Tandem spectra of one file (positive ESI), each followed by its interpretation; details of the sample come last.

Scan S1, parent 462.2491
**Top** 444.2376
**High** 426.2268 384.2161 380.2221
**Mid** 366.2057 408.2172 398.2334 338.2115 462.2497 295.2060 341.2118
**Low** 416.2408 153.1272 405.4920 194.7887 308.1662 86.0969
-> Likely formula C25H35NO7 ([M+H]+, ion C25H36NO7+). Estimated probability 0.73. RT 357 s.
Peak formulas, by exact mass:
462.2497 = precursor
444.2376 = C25H34NO6+ loss of H2O
426.2268 = C25H32NO5+ loss of 2 H2O
408.2172 = C25H30NO4+ loss of 3 H2O
398.2334 = C24H32NO4+ loss of CH2O2 + H2O
384.2161 = C23H30NO4+ loss of C2H6O3
380.2221 = C24H30NO3+ loss of CH6O4
366.2057 = C23H28NO3+ loss of C2H8O4
341.2118 = C22H29O3+
338.2115 = C22H28NO2+
295.2060 = C21H27O+

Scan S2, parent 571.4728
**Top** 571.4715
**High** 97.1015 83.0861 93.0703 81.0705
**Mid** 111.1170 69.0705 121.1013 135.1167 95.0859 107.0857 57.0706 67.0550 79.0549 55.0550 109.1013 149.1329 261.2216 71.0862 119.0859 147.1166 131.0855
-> The ion is C37H63O4+. Likely class: Glycerolipids. Estimated probability 0.99. RT 367 s.
Peak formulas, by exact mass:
571.4715 = precursor
261.2216 = C18H29O+
149.1329 = C11H17+
147.1166 = C11H15+
135.1167 = C10H15+
131.0855 = C10H11+
121.1013 = C9H13+
119.0859 = C9H11+
111.1170 = C8H15+
109.1013 = C8H13+
107.0857 = C8H11+
97.1015 = C7H13+
95.0859 = C7H11+
93.0703 = C7H9+
83.0861 = C6H11+
81.0705 = C6H9+
79.0549 = C6H7+
71.0862 = C5H11+
69.0705 = C5H9+
67.0550 = C5H7+
57.0706 = C4H9+
55.0550 = C4H7+

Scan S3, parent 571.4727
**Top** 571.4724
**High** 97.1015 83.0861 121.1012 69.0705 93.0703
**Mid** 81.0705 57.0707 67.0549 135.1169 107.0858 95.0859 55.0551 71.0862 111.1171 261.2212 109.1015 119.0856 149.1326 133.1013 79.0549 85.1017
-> The ion is C37H63O4+. Likely class: Glycerolipids. Estimated probability 0.99. RT 368 s.
Peak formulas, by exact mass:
571.4724 = precursor
261.2212 = C18H29O+
149.1326 = C11H17+
135.1169 = C10H15+
133.1013 = C10H13+
121.1012 = C9H13+
119.0856 = C9H11+
111.1171 = C8H15+
109.1015 = C8H13+
107.0858 = C8H11+
97.1015 = C7H13+
95.0859 = C7H11+
93.0703 = C7H9+
85.1017 = C6H13+
83.0861 = C6H11+
81.0705 = C6H9+
79.0549 = C6H7+
71.0862 = C5H11+
69.0705 = C5H9+
67.0549 = C5H7+
57.0707 = C4H9+
55.0551 = C4H7+

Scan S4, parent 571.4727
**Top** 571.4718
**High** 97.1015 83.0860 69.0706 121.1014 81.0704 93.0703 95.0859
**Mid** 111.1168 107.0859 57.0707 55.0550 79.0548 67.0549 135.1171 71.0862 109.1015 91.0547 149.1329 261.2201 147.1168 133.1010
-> The ion is C37H63O4+. Likely class: Glycerolipids. Estimated probability 0.99. RT 369 s.
Peak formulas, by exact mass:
571.4718 = precursor
149.1329 = C11H17+
147.1168 = C11H15+
135.1171 = C10H15+
133.1010 = C10H13+
121.1014 = C9H13+
111.1168 = C8H15+
109.1015 = C8H13+
107.0859 = C8H11+
97.1015 = C7H13+
95.0859 = C7H11+
93.0703 = C7H9+
91.0547 = C7H7+
83.0860 = C6H11+
81.0704 = C6H9+
79.0548 = C6H7+
71.0862 = C5H11+
69.0706 = C5H9+
67.0549 = C5H7+
57.0707 = C4H9+
55.0550 = C4H7+

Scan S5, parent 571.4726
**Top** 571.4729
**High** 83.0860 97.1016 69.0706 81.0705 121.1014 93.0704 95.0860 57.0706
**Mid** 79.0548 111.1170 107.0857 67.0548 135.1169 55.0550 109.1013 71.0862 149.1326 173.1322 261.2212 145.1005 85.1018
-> The ion is C37H63O4+. Likely class: Glycerolipids. Estimated probability 0.99. RT 370 s.
Peak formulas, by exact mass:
571.4729 = precursor
261.2212 = C18H29O+
173.1322 = C13H17+
149.1326 = C11H17+
145.1005 = C11H13+
135.1169 = C10H15+
121.1014 = C9H13+
111.1170 = C8H15+
109.1013 = C8H13+
107.0857 = C8H11+
97.1016 = C7H13+
95.0860 = C7H11+
93.0704 = C7H9+
85.1018 = C6H13+
83.0860 = C6H11+
81.0705 = C6H9+
79.0548 = C6H7+
71.0862 = C5H11+
69.0706 = C5H9+
67.0548 = C5H7+
57.0706 = C4H9+
55.0550 = C4H7+

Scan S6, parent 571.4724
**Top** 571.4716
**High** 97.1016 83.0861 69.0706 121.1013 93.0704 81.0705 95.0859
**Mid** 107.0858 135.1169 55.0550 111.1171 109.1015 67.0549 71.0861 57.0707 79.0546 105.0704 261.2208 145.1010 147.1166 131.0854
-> The ion is C37H63O4+. Likely class: Glycerolipids. Estimated probability 0.99. RT 371 s.
Peak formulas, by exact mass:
571.4716 = precursor
261.2208 = C18H29O+
147.1166 = C11H15+
145.1010 = C11H13+
135.1169 = C10H15+
131.0854 = C10H11+
121.1013 = C9H13+
111.1171 = C8H15+
109.1015 = C8H13+
107.0858 = C8H11+
105.0704 = C8H9+
97.1016 = C7H13+
95.0859 = C7H11+
93.0704 = C7H9+
83.0861 = C6H11+
81.0705 = C6H9+
79.0546 = C6H7+
71.0861 = C5H11+
69.0706 = C5H9+
67.0549 = C5H7+
57.0707 = C4H9+
55.0550 = C4H7+

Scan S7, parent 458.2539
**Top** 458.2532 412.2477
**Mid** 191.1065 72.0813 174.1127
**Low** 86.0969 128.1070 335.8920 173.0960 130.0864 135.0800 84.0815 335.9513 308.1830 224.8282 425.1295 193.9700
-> Likely formula C26H35NO6 ([M+H]+, ion C26H36NO6+). Estimated probability 0.81. RT 372 s.
Peak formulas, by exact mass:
458.2532 = precursor
412.2477 = C25H34NO4+ loss of CH2O2
191.1065 = C12H15O2+
174.1127 = C8H16NO3+
173.0960 = C12H13O+
128.1070 = C7H14NO+
86.0969 = C5H12N+
72.0813 = C4H10N+

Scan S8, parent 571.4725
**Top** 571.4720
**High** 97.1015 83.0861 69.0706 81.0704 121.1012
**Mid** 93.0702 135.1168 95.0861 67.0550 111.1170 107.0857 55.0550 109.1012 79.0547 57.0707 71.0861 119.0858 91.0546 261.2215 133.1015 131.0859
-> The ion is C37H63O4+. Likely class: Glycerolipids. Estimated probability 0.99. RT 373 s.
Peak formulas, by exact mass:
571.4720 = precursor
261.2215 = C18H29O+
135.1168 = C10H15+
133.1015 = C10H13+
131.0859 = C10H11+
121.1012 = C9H13+
119.0858 = C9H11+
111.1170 = C8H15+
109.1012 = C8H13+
107.0857 = C8H11+
97.1015 = C7H13+
95.0861 = C7H11+
93.0702 = C7H9+
91.0546 = C7H7+
83.0861 = C6H11+
81.0704 = C6H9+
79.0547 = C6H7+
71.0861 = C5H11+
69.0706 = C5H9+
67.0550 = C5H7+
57.0707 = C4H9+
55.0550 = C4H7+

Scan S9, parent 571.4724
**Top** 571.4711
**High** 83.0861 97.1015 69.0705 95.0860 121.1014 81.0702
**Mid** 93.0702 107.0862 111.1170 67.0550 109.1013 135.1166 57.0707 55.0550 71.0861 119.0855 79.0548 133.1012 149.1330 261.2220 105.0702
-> The ion is C37H63O4+. Likely class: Glycerolipids. Estimated probability 0.99. RT 373 s.
Peak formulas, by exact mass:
571.4711 = precursor
261.2220 = C18H29O+
149.1330 = C11H17+
135.1166 = C10H15+
133.1012 = C10H13+
121.1014 = C9H13+
119.0855 = C9H11+
111.1170 = C8H15+
109.1013 = C8H13+
107.0862 = C8H11+
105.0702 = C8H9+
97.1015 = C7H13+
95.0860 = C7H11+
93.0702 = C7H9+
83.0861 = C6H11+
81.0702 = C6H9+
79.0548 = C6H7+
71.0861 = C5H11+
69.0705 = C5H9+
67.0550 = C5H7+
57.0707 = C4H9+
55.0550 = C4H7+

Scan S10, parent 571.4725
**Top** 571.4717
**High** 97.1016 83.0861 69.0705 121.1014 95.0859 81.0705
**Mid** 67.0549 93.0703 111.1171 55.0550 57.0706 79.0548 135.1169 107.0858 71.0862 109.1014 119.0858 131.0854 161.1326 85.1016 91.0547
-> The ion is C37H63O4+. Likely class: Glycerolipids. Estimated probability 0.99. RT 375 s.
Peak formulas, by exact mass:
571.4717 = precursor
161.1326 = C12H17+
135.1169 = C10H15+
131.0854 = C10H11+
121.1014 = C9H13+
119.0858 = C9H11+
111.1171 = C8H15+
109.1014 = C8H13+
107.0858 = C8H11+
97.1016 = C7H13+
95.0859 = C7H11+
93.0703 = C7H9+
91.0547 = C7H7+
85.1016 = C6H13+
83.0861 = C6H11+
81.0705 = C6H9+
79.0548 = C6H7+
71.0862 = C5H11+
69.0705 = C5H9+
67.0549 = C5H7+
57.0706 = C4H9+
55.0550 = C4H7+

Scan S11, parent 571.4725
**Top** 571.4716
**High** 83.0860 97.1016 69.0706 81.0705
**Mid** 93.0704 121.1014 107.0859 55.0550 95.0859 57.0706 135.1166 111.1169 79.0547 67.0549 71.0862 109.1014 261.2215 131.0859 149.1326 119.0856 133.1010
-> The ion is C37H63O4+. Likely class: Glycerolipids. Estimated probability 0.99. RT 376 s.
Peak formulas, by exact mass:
571.4716 = precursor
261.2215 = C18H29O+
149.1326 = C11H17+
135.1166 = C10H15+
133.1010 = C10H13+
131.0859 = C10H11+
121.1014 = C9H13+
119.0856 = C9H11+
111.1169 = C8H15+
109.1014 = C8H13+
107.0859 = C8H11+
97.1016 = C7H13+
95.0859 = C7H11+
93.0704 = C7H9+
83.0860 = C6H11+
81.0705 = C6H9+
79.0547 = C6H7+
71.0862 = C5H11+
69.0706 = C5H9+
67.0549 = C5H7+
57.0706 = C4H9+
55.0550 = C4H7+

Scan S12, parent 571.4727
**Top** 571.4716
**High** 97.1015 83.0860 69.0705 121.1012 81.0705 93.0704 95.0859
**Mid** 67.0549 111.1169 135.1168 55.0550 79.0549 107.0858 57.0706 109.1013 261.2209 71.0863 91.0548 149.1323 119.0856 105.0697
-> The ion is C37H63O4+. Likely class: Glycerolipids. Estimated probability 0.99. RT 377 s.
Peak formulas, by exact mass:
571.4716 = precursor
261.2209 = C18H29O+
149.1323 = C11H17+
135.1168 = C10H15+
121.1012 = C9H13+
119.0856 = C9H11+
111.1169 = C8H15+
109.1013 = C8H13+
107.0858 = C8H11+
105.0697 = C8H9+
97.1015 = C7H13+
95.0859 = C7H11+
93.0704 = C7H9+
91.0548 = C7H7+
83.0860 = C6H11+
81.0705 = C6H9+
79.0549 = C6H7+
71.0863 = C5H11+
69.0705 = C5H9+
67.0549 = C5H7+
57.0706 = C4H9+
55.0550 = C4H7+

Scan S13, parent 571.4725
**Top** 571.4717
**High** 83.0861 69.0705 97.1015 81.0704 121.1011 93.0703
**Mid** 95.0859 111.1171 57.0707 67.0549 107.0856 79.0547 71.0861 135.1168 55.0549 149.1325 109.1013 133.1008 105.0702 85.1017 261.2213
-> The ion is C37H63O4+. Likely class: Glycerolipids. Estimated probability 0.99. RT 378 s.
Peak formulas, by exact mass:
571.4717 = precursor
261.2213 = C18H29O+
149.1325 = C11H17+
135.1168 = C10H15+
133.1008 = C10H13+
121.1011 = C9H13+
111.1171 = C8H15+
109.1013 = C8H13+
107.0856 = C8H11+
105.0702 = C8H9+
97.1015 = C7H13+
95.0859 = C7H11+
93.0703 = C7H9+
85.1017 = C6H13+
83.0861 = C6H11+
81.0704 = C6H9+
79.0547 = C6H7+
71.0861 = C5H11+
69.0705 = C5H9+
67.0549 = C5H7+
57.0707 = C4H9+
55.0549 = C4H7+

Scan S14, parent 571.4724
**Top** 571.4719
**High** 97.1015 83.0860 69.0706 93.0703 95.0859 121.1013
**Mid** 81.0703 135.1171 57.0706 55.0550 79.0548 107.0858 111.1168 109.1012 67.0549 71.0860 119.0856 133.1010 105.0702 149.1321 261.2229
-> The ion is C37H63O4+. Likely class: Glycerolipids. Estimated probability 0.99. RT 380 s.
Peak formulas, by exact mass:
571.4719 = precursor
261.2229 = C18H29O+
149.1321 = C11H17+
135.1171 = C10H15+
133.1010 = C10H13+
121.1013 = C9H13+
119.0856 = C9H11+
111.1168 = C8H15+
109.1012 = C8H13+
107.0858 = C8H11+
105.0702 = C8H9+
97.1015 = C7H13+
95.0859 = C7H11+
93.0703 = C7H9+
83.0860 = C6H11+
81.0703 = C6H9+
79.0548 = C6H7+
71.0860 = C5H11+
69.0706 = C5H9+
67.0549 = C5H7+
57.0706 = C4H9+
55.0550 = C4H7+

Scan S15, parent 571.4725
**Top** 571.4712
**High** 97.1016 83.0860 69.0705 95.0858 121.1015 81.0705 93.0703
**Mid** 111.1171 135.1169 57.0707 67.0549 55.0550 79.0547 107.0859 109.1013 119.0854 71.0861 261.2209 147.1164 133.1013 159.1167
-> The ion is C37H63O4+. Likely class: Glycerolipids. Estimated probability 0.99. RT 380 s.
Peak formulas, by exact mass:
571.4712 = precursor
261.2209 = C18H29O+
159.1167 = C12H15+
147.1164 = C11H15+
135.1169 = C10H15+
133.1013 = C10H13+
121.1015 = C9H13+
119.0854 = C9H11+
111.1171 = C8H15+
109.1013 = C8H13+
107.0859 = C8H11+
97.1016 = C7H13+
95.0858 = C7H11+
93.0703 = C7H9+
83.0860 = C6H11+
81.0705 = C6H9+
79.0547 = C6H7+
71.0861 = C5H11+
69.0705 = C5H9+
67.0549 = C5H7+
57.0707 = C4H9+
55.0550 = C4H7+

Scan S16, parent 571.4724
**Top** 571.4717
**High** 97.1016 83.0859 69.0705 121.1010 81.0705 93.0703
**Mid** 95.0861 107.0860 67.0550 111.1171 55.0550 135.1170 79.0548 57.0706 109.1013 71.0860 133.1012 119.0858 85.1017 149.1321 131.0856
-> The ion is C37H63O4+. Likely class: Glycerolipids. Estimated probability 0.99. RT 382 s.
Peak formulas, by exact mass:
571.4717 = precursor
149.1321 = C11H17+
135.1170 = C10H15+
133.1012 = C10H13+
131.0856 = C10H11+
121.1010 = C9H13+
119.0858 = C9H11+
111.1171 = C8H15+
109.1013 = C8H13+
107.0860 = C8H11+
97.1016 = C7H13+
95.0861 = C7H11+
93.0703 = C7H9+
85.1017 = C6H13+
83.0859 = C6H11+
81.0705 = C6H9+
79.0548 = C6H7+
71.0860 = C5H11+
69.0705 = C5H9+
67.0550 = C5H7+
57.0706 = C4H9+
55.0550 = C4H7+

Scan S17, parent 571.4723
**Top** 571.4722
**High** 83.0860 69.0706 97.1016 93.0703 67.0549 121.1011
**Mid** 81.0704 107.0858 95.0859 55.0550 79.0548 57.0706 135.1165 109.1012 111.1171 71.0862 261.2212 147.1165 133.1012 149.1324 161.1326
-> The ion is C37H63O4+. Likely class: Glycerolipids. Estimated probability 0.99. RT 383 s.
Peak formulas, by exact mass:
571.4722 = precursor
261.2212 = C18H29O+
161.1326 = C12H17+
149.1324 = C11H17+
147.1165 = C11H15+
135.1165 = C10H15+
133.1012 = C10H13+
121.1011 = C9H13+
111.1171 = C8H15+
109.1012 = C8H13+
107.0858 = C8H11+
97.1016 = C7H13+
95.0859 = C7H11+
93.0703 = C7H9+
83.0860 = C6H11+
81.0704 = C6H9+
79.0548 = C6H7+
71.0862 = C5H11+
69.0706 = C5H9+
67.0549 = C5H7+
57.0706 = C4H9+
55.0550 = C4H7+

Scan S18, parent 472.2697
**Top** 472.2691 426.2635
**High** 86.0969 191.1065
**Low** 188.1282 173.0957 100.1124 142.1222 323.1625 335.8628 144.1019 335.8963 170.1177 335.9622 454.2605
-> Likely formula C27H37NO6 ([M+H]+, ion C27H38NO6+). Estimated probability 0.95. RT 383 s.
Peak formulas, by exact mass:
472.2691 = precursor
426.2635 = C26H36NO4+ loss of CH2O2
191.1065 = C12H15O2+
188.1282 = C9H18NO3+
173.0957 = C12H13O+
100.1124 = C6H14N+
86.0969 = C5H12N+
Ranked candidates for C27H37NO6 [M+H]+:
0.10 CC(C)CC(NCC(O)COc1ccc(C(C)(C)c2ccc(OCC3CO3)cc2)cc1)C(=O)O (in silico)
0.90 not listed

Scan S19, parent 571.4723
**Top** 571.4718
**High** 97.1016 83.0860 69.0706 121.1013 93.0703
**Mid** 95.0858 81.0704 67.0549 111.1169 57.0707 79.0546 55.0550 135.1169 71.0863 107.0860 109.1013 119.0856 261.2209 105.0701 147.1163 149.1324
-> The ion is C37H63O4+. Likely class: Glycerolipids. Estimated probability 0.99. RT 384 s.
Peak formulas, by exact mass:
571.4718 = precursor
261.2209 = C18H29O+
149.1324 = C11H17+
147.1163 = C11H15+
135.1169 = C10H15+
121.1013 = C9H13+
119.0856 = C9H11+
111.1169 = C8H15+
109.1013 = C8H13+
107.0860 = C8H11+
105.0701 = C8H9+
97.1016 = C7H13+
95.0858 = C7H11+
93.0703 = C7H9+
83.0860 = C6H11+
81.0704 = C6H9+
79.0546 = C6H7+
71.0863 = C5H11+
69.0706 = C5H9+
67.0549 = C5H7+
57.0707 = C4H9+
55.0550 = C4H7+

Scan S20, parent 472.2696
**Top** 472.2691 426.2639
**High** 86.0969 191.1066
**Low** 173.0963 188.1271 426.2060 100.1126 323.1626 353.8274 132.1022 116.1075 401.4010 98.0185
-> Likely formula C27H37NO6 ([M+H]+, ion C27H38NO6+). Estimated probability 0.94. RT 384 s.
Peak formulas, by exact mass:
472.2691 = precursor
426.2639 = C26H36NO4+ loss of CH2O2
191.1066 = C12H15O2+
173.0963 = C12H13O+
100.1126 = C6H14N+
86.0969 = C5H12N+
Ranked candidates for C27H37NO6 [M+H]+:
0.10 CC(C)CC(NCC(O)COc1ccc(C(C)(C)c2ccc(OCC3CO3)cc2)cc1)C(=O)O (in silico)
0.90 not listed

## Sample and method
Species: Tetraneuris herbacea
Mass spectrometer: Orbitrap Fusion
Setting: botanical garden, adult live plants
Material: stem
Title: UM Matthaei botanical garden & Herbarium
